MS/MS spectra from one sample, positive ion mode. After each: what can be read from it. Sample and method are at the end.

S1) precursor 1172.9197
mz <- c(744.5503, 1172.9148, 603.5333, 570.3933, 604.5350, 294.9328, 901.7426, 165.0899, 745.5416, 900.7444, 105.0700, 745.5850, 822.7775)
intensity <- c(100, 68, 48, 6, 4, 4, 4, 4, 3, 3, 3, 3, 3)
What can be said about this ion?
Not annotated.

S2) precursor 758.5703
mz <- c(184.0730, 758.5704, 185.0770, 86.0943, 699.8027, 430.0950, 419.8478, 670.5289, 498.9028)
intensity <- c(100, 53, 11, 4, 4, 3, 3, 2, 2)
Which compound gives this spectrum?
phosphatidylcholine; PC 34:2; C42H80NO8P; [M+H]+.
Assigned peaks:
- 184.0730: C5H15NO4P+
- 758.5704: precursor

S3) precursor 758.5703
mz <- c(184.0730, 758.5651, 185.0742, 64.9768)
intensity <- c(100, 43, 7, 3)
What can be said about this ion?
Level 3: PC 34:2 | C42H80NO8P | [M+H]+.
Assigned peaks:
- 184.0730: C5H15NO4P+
- 758.5651: precursor

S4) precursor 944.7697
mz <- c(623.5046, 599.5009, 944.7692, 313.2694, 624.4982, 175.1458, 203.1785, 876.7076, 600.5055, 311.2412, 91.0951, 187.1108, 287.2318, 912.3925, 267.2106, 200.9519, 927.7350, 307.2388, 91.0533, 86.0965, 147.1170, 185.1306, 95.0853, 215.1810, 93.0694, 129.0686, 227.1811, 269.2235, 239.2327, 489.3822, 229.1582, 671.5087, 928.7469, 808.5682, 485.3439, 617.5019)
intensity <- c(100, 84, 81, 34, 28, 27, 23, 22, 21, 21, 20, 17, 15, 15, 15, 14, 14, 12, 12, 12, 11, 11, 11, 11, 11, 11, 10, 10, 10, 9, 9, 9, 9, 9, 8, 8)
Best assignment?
Composition C61H102NO6+; not identified further. Likely class: Glycerolipids.
Assigned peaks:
- 91.0533: C7H7+
- 93.0694: C7H9+
- 95.0853: C7H11+
- 129.0686: C10H9+
- 147.1170: C11H15+
- 187.1108: C13H15O+
- 203.1785: C15H23+
- 229.1582: C16H21O+
- 267.2106: C20H27+
- 599.5009: C39H67O4+
- 623.5046: C44H65NO+•
- 624.4982: C40H66NO4+
- 876.7076: C56H94NO6+ loss of C5H8
- 944.7692: precursor

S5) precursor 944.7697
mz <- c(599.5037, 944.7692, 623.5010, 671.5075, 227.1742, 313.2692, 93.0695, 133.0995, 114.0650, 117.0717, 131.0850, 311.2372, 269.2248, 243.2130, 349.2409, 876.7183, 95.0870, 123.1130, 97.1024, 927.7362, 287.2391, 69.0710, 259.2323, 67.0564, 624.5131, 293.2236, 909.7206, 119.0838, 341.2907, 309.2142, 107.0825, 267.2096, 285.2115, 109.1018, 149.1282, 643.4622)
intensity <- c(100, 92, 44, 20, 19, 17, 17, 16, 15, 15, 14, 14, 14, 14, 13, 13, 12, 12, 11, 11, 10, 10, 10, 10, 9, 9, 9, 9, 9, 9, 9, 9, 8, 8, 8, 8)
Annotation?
Likely formula C61H98O6 ([M+NH4]+, ion C61H102NO6+). Likely class: Glycerolipids.
Assigned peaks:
- 93.0695: C7H9+
- 109.1018: C8H13+
- 131.0850: C10H11+
- 267.2096: C20H27+
- 269.2248: C20H29+
- 311.2372: C22H31O+
- 599.5037: C39H67O4+
- 623.5010: C41H67O4+
- 624.5131: C44H66NO+
- 944.7692: precursor

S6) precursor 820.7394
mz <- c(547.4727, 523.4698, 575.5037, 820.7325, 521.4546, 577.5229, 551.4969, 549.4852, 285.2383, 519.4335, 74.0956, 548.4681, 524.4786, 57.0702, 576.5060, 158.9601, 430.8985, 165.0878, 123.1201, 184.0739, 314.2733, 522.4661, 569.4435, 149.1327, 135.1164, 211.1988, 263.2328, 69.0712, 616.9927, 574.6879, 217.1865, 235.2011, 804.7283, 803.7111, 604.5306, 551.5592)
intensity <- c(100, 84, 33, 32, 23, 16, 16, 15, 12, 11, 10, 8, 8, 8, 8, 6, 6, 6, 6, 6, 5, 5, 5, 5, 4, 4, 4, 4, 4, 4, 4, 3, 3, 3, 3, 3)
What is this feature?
Composition C51H98NO6+; not identified further. Likely class: Glycerolipids.
Assigned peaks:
- 57.0702: C4H9+
- 135.1164: C10H15+
- 149.1327: C11H17+
- 521.4546: C33H61O4+
- 523.4698: C33H63O4+
- 547.4727: C35H63O4+
- 548.4681: C34H62NO4+
- 549.4852: C35H65O4+
- 575.5037: C37H67O4+
- 820.7325: precursor

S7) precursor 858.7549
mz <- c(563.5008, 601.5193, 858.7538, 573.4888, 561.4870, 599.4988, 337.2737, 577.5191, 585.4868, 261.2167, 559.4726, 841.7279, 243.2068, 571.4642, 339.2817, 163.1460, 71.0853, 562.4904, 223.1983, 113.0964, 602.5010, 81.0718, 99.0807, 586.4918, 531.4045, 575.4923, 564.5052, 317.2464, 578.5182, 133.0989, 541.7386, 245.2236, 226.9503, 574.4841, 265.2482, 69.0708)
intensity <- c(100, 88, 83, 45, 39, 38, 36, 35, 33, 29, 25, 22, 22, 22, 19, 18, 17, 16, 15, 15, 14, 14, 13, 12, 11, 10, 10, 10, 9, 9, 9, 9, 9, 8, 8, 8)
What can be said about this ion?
triacylglycerol; TG 51:4; C54H96O6; [M+NH4]+.
Assigned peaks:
- 71.0853: C5H11+
- 99.0807: C6H11O+
- 113.0964: C7H13O+
- 317.2464: C21H33O2+
- 337.2737: C21H37O3+
- 531.4045: C33H55O5+
- 559.4726: C36H63O4+
- 561.4870: C36H65O4+
- 563.5008: C36H67O4+
- 573.4888: C37H65O4+
- 574.4841: C36H64NO4+
- 577.5191: C37H69O4+
- 585.4868: C38H65O4+
- 601.5193: C39H69O4+
- 841.7279: C54H97O6+ loss of NH3
- 858.7538: precursor

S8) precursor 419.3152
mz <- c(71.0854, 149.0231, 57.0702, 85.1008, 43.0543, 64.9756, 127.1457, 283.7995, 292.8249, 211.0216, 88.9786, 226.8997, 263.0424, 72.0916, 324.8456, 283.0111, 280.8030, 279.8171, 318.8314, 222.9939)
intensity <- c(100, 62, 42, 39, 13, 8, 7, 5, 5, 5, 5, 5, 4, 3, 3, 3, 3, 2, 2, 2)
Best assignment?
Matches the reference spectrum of Bis(3,5,5-trimethylhexyl) phthalate. Formula C26H42O4, ion [M+H]+, structure CC(CCOC(=O)c1ccccc1C(=O)OCCC(C)CC(C)(C)C)CC(C)(C)C. Regioisomers cannot be ruled out by MS2.
Assigned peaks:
- 43.0543: C3H7+
- 57.0702: C4H9+
- 71.0854: C5H11+
- 85.1008: C6H13+
- 149.0231: C8H5O3+

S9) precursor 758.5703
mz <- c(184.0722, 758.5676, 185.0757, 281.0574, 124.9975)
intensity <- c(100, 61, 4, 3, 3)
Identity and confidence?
[M+H]+ of PC 34:2, C42H80NO8P (rule-based lipid annotation).
Assigned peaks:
- 184.0722: C5H15NO4P+
- 758.5676: precursor

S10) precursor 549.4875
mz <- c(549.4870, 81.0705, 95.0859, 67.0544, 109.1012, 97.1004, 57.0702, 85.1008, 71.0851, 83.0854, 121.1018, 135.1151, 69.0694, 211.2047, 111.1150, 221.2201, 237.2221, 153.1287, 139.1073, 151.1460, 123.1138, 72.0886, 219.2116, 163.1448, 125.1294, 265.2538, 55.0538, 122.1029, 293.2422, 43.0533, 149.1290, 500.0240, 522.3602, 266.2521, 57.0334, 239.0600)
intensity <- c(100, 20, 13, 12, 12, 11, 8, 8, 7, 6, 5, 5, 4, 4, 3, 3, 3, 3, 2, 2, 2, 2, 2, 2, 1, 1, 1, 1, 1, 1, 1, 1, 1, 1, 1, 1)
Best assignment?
Likely formula C35H66O5 ([M+H-H2O]+, ion C35H65O4+). Likely class: Glycerolipids.
Assigned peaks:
- 43.0533: C3H7+
- 55.0538: C4H7+
- 57.0702: C4H9+
- 67.0544: C5H7+
- 69.0694: C5H9+
- 71.0851: C5H11+
- 81.0705: C6H9+
- 83.0854: C6H11+
- 85.1008: C6H13+
- 95.0859: C7H11+
- 97.1004: C7H13+
- 109.1012: C8H13+
- 121.1018: C9H13+
- 211.2047: C14H27O+
- 549.4870: precursor

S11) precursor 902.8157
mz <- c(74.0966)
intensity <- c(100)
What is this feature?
Composition C57H108NO6+; not identified further. Likely class: Glycerolipids.

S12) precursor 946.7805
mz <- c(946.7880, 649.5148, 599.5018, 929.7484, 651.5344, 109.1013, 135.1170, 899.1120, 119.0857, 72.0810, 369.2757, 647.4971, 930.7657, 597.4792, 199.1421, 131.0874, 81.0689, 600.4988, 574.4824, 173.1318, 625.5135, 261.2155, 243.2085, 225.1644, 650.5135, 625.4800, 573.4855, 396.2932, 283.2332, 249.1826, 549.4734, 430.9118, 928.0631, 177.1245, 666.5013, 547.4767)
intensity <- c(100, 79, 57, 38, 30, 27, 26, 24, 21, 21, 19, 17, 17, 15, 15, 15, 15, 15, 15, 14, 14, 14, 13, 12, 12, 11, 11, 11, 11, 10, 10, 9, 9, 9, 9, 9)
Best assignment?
Level 4: C61H104NO6+.
Assigned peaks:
- 72.0810: C4H10N+
- 81.0689: C6H9+
- 109.1013: C8H13+
- 119.0857: C9H11+
- 135.1170: C10H15+
- 173.1318: C13H17+
- 549.4734: C34H63NO4+•
- 573.4855: C37H65O4+
- 574.4824: C36H64NO4+
- 599.5018: C39H67O4+
- 600.4988: C38H66NO4+
- 625.4800: C40H65O5+
- 650.5135: C42H68NO4+
- 651.5344: C43H71O4+
- 930.7657: C61H102O6+•
- 946.7880: precursor

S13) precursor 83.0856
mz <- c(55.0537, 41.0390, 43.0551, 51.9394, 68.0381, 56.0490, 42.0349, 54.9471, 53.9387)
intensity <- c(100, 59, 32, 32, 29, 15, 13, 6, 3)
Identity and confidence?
Composition C6H11+; not identified further.
Assigned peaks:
- 41.0390: C3H5+ loss of C3H6
- 43.0551: C3H7+ loss of C3H4
- 55.0537: C4H7+ loss of C2H4

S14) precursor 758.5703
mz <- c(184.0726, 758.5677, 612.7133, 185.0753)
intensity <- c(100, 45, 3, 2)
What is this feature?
[M+H]+ of PC 34:2, C42H80NO8P (rule-based lipid annotation).
Assigned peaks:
- 184.0726: C5H15NO4P+
- 758.5677: precursor

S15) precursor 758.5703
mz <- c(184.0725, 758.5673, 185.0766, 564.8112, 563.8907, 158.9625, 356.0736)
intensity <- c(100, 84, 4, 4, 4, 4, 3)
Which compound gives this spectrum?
PC 34:2, C42H80NO8P, [M+H]+; phosphatidylcholine by its class-specific fragments.
Assigned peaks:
- 184.0725: C5H15NO4P+
- 758.5673: precursor

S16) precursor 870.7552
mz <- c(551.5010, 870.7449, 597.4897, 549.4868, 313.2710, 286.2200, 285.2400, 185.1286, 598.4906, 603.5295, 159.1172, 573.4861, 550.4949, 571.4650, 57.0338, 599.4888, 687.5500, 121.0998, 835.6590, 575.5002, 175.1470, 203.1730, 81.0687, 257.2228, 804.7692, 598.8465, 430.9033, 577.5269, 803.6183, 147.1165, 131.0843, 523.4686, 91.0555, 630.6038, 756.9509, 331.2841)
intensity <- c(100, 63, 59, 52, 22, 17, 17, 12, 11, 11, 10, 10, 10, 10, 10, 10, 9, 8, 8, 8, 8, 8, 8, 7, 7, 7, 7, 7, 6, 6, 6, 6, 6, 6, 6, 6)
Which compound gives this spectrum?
[M+NH4]+ of TG 52:5, C55H96O6 (rule-based lipid annotation).
Assigned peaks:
- 57.0338: C3H5O+
- 81.0687: C6H9+
- 131.0843: C10H11+
- 147.1165: C11H15+
- 159.1172: C12H15+
- 175.1470: C13H19+
- 331.2841: C19H39O4+
- 549.4868: C35H65O4+
- 551.5010: C35H67O4+
- 573.4861: C37H65O4+
- 575.5002: C37H67O4+
- 630.6038: C38H80NO5+
- 870.7449: precursor

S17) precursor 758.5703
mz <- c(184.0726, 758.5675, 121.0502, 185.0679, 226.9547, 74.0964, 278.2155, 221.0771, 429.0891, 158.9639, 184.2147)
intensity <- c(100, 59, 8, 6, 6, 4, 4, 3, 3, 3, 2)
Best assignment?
PC 34:2, C42H80NO8P, [M+H]+; phosphatidylcholine by its class-specific fragments.
Assigned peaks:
- 74.0964: C4H12N+
- 121.0502: C4H9O4+
- 184.0726: C5H15NO4P+
- 758.5675: precursor

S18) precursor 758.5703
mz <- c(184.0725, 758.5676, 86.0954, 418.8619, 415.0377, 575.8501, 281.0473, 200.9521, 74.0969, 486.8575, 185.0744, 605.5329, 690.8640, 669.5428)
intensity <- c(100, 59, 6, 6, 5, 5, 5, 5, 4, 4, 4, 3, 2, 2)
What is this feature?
Lipid: PC 34:2 (C42H80NO8P, [M+H]+). Only the total of carbons and double bonds is known.
Assigned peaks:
- 86.0954: C5H12N+
- 184.0725: C5H15NO4P+
- 758.5676: precursor

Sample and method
Source: Homo sapiens
Instrument: 6545 Q-TOF LC/MS
Study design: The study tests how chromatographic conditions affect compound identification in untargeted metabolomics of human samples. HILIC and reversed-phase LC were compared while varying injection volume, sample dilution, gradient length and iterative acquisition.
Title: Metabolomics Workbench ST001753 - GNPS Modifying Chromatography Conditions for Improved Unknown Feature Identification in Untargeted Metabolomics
